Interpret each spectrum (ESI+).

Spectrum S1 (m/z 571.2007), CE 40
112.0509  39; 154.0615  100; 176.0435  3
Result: Formula only (level 4): C23H37FN4O7S, [M+K]+.
Assigned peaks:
  154.0615: C6H8N3O2+

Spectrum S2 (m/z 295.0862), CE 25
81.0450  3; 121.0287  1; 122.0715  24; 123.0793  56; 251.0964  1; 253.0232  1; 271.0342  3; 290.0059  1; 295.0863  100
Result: Tentative composition C12H15N4O3S+. Confidence 0.72.
Assigned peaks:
  81.0450: C4H5N2+
  122.0715: C6H8N3+
  123.0793: C6H9N3+•
  295.0863: precursor
Ranked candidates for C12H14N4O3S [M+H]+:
  Cc1ncc(Cn2c(C)c(CC(=O)O)sc2=O)c(N)n1 (in silico), p=13%
  none of these, p=87%

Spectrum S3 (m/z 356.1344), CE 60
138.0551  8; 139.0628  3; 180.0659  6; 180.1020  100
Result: Ion formula C16H22NO8+; adduct and structure open. Confidence 0.94.
Assigned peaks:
  138.0551: C7H8NO2+
  180.0659: C9H10NO3+
  180.1020: C10H14NO2+

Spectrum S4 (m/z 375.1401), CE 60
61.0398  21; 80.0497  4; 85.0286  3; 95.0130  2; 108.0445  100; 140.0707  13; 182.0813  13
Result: Ion C15H23N2O9+; neutral C15H22N2O9, RDBE 6; structure open.
Assigned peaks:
  108.0445: C6H6NO+
  140.0707: C7H10NO2+
  182.0813: C9H12NO3+

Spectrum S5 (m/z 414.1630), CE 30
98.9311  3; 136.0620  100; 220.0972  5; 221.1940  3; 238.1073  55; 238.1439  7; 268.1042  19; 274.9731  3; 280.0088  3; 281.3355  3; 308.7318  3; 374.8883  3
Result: C16H24N5O8+; most likely C16H23N5O8 as [M+H]+. No structure assigned. Confidence 0.90.
Assigned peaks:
  136.0620: C5H6N5+
  220.0972: C12H14NO3+
  238.1073: C12H16NO4+
  238.1439: C13H20NO3+
  268.1042: C10H14N5O4+
Ranked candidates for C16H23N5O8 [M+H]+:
  CC1OC(OCC2OC(n3cnc4c(N)ncnc43)C(O)C2O)C(O)C(O)C1O (in silico), p=10%
  CC1OC(OC2C(CO)OC(n3cnc4c(N)ncnc43)C2O)C(O)C(O)C1O (in silico), p=3%
  none of these, p=87%

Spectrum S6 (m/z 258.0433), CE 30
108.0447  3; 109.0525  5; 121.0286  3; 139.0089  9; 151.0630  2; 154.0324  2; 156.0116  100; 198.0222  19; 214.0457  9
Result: C10H12NO5S+; most likely C10H11NO5S as [M+H]+. No structure assigned. Class: Benzene and substituted derivatives. Confidence 0.97.
Assigned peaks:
  156.0116: C6H6NO2S+
  198.0222: C8H8NO3S+

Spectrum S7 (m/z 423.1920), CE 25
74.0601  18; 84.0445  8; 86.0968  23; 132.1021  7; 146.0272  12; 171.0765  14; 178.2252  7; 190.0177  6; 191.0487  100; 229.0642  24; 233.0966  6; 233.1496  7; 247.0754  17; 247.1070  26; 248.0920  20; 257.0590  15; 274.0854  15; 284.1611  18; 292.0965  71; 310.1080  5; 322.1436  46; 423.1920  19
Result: C16H31N4O7S+; most likely C16H30N4O7S as [M+H]+. No structure assigned. Confidence 0.98.
Assigned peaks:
  74.0601: C3H8NO+
  84.0445: C4H6NO+
  86.0968: C5H12N+
  132.1021: C6H14NO2+
  146.0272: C5H8NO2S+
  171.0765: C7H11N2O3+
  190.0177: C6H8NO4S+
  229.0642: C9H13N2O3S+
  233.0966: C9H17N2O3S+
  233.1496: C10H21N2O4+
  247.0754: C9H15N2O4S+
  248.0920: C13H14NO4+
  274.0854: C10H16N3O4S+
  284.1611: C13H22N3O4+
  292.0965: C10H18N3O5S+
  310.1080: C10H20N3O6S+
  322.1436: C12H24N3O5S+
  423.1920: precursor

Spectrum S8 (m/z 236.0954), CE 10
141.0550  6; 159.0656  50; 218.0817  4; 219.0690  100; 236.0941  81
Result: Tentative composition C9H18NO4S+. Confidence 0.87.
Assigned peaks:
  141.0550: C7H9O3+
  159.0656: C7H11O4+
  219.0690: C9H15O4S+
  236.0941: precursor

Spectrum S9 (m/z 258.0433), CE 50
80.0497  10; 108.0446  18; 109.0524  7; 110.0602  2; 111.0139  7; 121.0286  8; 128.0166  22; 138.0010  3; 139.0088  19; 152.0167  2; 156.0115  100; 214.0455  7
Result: C10H12NO5S+; most likely C10H11NO5S as [M+H]+. No structure assigned. Confidence 0.74.
Assigned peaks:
  80.0497: C5H6N+
  108.0446: C6H6NO+
  121.0286: C7H5O2+
  128.0166: C5H6NOS+
  139.0088: C6H5NOS+•
  156.0115: C6H6NO2S+

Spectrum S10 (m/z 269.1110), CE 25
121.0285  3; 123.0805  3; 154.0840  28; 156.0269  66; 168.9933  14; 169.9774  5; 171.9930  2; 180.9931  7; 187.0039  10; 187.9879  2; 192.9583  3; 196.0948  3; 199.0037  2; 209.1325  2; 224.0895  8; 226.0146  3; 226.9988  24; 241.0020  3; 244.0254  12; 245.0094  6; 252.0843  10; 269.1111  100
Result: C10H18N2NaO5+; most likely C10H18N2O5 as [M+Na]+. No structure assigned. Confidence 0.99.
Assigned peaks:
  121.0285: C7H5O2+
  123.0805: C8H11O+
  154.0840: C6H13NNaO2+
  156.0269: C4H7NNaO4+
  196.0948: C8H15NNaO3+
  224.0895: C9H15NNaO4+
  252.0843: C10H15NNaO5+
  269.1111: precursor

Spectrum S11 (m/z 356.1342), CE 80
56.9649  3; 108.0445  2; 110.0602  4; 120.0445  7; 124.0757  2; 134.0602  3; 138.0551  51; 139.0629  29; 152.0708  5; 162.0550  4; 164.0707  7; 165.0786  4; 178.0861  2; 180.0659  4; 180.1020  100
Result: Ion formula C16H22NO8+; adduct and structure open. Confidence 0.94.
Assigned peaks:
  120.0445: C7H6NO+
  138.0551: C7H8NO2+
  139.0629: C7H9NO2+•
  152.0708: C8H10NO2+
  164.0707: C9H10NO2+
  180.0659: C9H10NO3+
  180.1020: C10H14NO2+

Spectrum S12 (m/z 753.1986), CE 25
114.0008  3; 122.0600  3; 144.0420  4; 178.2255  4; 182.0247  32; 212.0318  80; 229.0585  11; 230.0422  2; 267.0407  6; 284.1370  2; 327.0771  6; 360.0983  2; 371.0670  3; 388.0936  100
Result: Ion formula C32H38N6NaO10S2+; adduct and structure open. Confidence 1.00.

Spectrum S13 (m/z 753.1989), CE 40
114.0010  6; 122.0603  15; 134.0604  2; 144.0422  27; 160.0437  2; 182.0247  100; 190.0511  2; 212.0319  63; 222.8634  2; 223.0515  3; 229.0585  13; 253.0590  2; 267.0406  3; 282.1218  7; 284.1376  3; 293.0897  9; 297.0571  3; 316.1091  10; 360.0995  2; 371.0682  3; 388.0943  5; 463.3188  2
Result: Ion formula C32H38N6NaO10S2+; adduct and structure open. Confidence 1.00.
Assigned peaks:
  114.0010: C4H4NOS+
  122.0603: C7H8NO+
  144.0422: C7H7NNaO+
  282.1218: C14H17N3NaO2+
Ranked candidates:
  Amoxicillin, CC1(C)SC2C(NC(=O)C(N)c3ccc(O)cc3)C(=O)N2C1C(=O)O as [2M+Na]+, p=30%
  CC1(C)SC(C(NC(=O)C(N)c2ccc(O)cc2)C(=O)NC(C(=O)NC2C(=O)N3C2SC(C)(C)C3C(=O)O)c2ccc(O)cc2)NC1C(=O)O as [M+Na]+, p=4%
  CC1(C(=O)O)CSC2C(NC(=O)C(N)c3ccc(O)cc3)C(=O)N2C1 as [2M+Na]+, p=3%
  none of these, p=63%

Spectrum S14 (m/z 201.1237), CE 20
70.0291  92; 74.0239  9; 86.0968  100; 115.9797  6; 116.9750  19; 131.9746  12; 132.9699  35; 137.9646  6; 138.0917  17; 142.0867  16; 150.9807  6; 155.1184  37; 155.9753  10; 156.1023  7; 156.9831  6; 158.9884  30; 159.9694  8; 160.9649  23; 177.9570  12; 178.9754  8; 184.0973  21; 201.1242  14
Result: Ion formula C9H17N2O3+; adduct and structure open. Class: Carboxylic acids and derivatives. Possibly formed in the source. Confidence 1.00.
Assigned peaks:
  70.0291: C3H4NO+
  74.0239: C2H4NO2+
  86.0968: C5H12N+
  138.0917: C8H12NO+
  142.0867: C7H12NO2+
  155.1184: C8H15N2O+
  156.1023: C8H14NO2+
  184.0973: C9H14NO3+
  201.1242: precursor

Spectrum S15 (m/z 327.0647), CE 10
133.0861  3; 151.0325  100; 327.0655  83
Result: C13H15N2O6S+; most likely C13H14N2O6S as [M+H]+. No structure assigned. Confidence 0.93.
Assigned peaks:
  151.0325: C7H7N2S+
  327.0655: precursor

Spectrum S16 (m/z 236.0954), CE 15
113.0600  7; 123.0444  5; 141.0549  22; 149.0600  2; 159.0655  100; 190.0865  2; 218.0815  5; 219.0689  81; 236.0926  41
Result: Tentative composition C9H18NO4S+. Confidence 0.87.
Assigned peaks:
  113.0600: C6H9O2+
  123.0444: C7H7O2+
  141.0549: C7H9O3+
  159.0655: C7H11O4+
  219.0689: C9H15O4S+

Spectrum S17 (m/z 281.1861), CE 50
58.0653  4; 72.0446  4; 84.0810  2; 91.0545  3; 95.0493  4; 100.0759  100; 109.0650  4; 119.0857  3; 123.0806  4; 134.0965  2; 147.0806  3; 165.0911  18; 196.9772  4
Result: C15H25N2O3+; most likely C15H24N2O3 as [M+H]+. No structure assigned. Confidence 0.98.
Assigned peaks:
  100.0759: C5H10NO+
  123.0806: C8H11O+
  165.0911: C10H13O2+

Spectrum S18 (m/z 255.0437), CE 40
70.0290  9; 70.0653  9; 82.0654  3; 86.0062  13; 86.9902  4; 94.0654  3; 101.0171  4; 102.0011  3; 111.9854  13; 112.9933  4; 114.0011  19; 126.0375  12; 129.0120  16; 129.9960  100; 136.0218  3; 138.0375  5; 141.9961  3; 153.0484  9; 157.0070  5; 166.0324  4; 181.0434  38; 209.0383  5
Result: C10H11N2O4S+; most likely C10H10N2O4S as [M+H]+. No structure assigned. Class: Carboxylic acids and derivatives. Confidence 0.80.
Assigned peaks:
  70.0290: C3H4NO+
  70.0653: C4H8N+
  86.0062: C3H4NS+
  86.9902: C3H3OS+
  101.0171: C3H5N2S+
  111.9854: C4H2NOS+
  114.0011: C4H4NOS+
  126.0375: C6H8NS+
  129.0120: C4H5N2OS+
  129.9960: C4H4NO2S+
  138.0375: C7H8NS+
  153.0484: C7H9N2S+
  157.0070: C5H5N2O2S+
  166.0324: C8H8NOS+
  181.0434: C8H9N2OS+
  209.0383: C9H9N2O2S+

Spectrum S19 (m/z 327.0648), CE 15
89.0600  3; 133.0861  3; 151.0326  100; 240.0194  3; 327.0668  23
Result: C13H15N2O6S+; most likely C13H14N2O6S as [M+H]+. No structure assigned. Confidence 0.93.
Assigned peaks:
  151.0326: C7H7N2S+
  327.0668: precursor

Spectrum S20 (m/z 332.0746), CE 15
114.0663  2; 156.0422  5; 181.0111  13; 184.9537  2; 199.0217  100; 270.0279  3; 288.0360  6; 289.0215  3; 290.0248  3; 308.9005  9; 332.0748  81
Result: C14H15NNaO7+; most likely C14H15NO7 as [M+Na]+. No structure assigned. Confidence 0.97.
Assigned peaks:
  156.0422: C8H7NNaO+
  181.0111: C6H6NaO5+
  199.0217: C6H8NaO6+
  332.0748: precursor

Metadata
Organism listed for the study: Homo sapiens
Data set: Recurrent unidentified spectra of human urine (consensus spectra)
